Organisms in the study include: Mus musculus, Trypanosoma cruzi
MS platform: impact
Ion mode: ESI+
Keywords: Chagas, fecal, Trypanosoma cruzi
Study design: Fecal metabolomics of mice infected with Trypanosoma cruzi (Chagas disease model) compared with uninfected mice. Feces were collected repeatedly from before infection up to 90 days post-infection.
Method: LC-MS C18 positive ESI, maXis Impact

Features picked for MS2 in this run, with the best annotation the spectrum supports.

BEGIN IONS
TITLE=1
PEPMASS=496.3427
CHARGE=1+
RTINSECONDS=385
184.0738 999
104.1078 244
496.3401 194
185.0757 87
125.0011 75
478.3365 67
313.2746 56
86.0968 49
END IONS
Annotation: Fragments are those of a lysophosphatidylcholine. Mass fits LPC 16:0, C24H50NO7P, as [M+H]+.
Fragment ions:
- 86.0968 C5H12N+
- 104.1078 C5H14NO+
- 125.0011 C2H6O4P+
- 184.0738 C5H15NO4P+
- 313.2746 C19H37O3+
- 478.3365 C24H49NO6P+ (loss of H2O)
- 496.3401 C24H51NO7P+ (precursor)

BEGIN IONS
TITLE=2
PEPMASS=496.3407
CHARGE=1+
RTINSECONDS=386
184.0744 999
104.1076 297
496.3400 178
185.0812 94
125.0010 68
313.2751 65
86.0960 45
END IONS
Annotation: lysophosphatidylcholine; LPC 16:0; C24H50NO7P; [M+H]+.
Fragment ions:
- 86.0960 C5H12N+
- 104.1076 C5H14NO+
- 125.0010 C2H6O4P+
- 184.0744 C5H15NO4P+
- 185.0812 C9H13O4+
- 313.2751 C19H37O3+
- 496.3400 C24H51NO7P+ (precursor)

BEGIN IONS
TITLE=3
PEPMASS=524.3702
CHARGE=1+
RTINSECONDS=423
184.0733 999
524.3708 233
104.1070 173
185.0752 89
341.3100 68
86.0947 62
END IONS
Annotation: The ion is C26H55NO7P+.
Fragment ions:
- 104.1070 C5H14NO+
- 184.0733 C5H15NO4P+
- 524.3708 C26H55NO7P+ (precursor)

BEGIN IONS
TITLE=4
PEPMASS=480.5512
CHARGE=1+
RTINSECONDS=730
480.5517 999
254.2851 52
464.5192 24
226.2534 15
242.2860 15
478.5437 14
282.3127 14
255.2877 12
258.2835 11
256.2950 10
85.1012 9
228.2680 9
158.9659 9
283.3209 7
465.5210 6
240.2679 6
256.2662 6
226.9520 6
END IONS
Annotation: The ion is C33H70N+. Likely class: Organonitrogen compounds.
Fragment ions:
- 85.1012 C6H13+
- 226.2534 C15H32N+
- 228.2680 C15H34N+
- 240.2679 C16H34N+
- 242.2860 C16H36N+
- 254.2851 C17H36N+
- 464.5192 C32H66N+ (loss of CH4)
- 480.5517 C33H70N+ (precursor)
